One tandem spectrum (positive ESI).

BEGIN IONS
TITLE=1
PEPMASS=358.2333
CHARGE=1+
86.0965 100 C5H12N+
227.1389 7 C11H19N2O3+
245.1860 11 C12H25N2O3+
END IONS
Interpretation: Likely formula C17H31N3O5 ([M+H]+, ion C17H32N3O5+). Eluted at 6.0 min. Collision energy 40.

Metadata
Organism: Homo sapiens
Instrument: Thermo Q Exactive HF-X Orbitrap
Treatment: beta-glucan
Method: reversed phase C18, positive mode
Material: monocytes (cultured cells)
Sample metadata: sample source: Cultured cells
Title: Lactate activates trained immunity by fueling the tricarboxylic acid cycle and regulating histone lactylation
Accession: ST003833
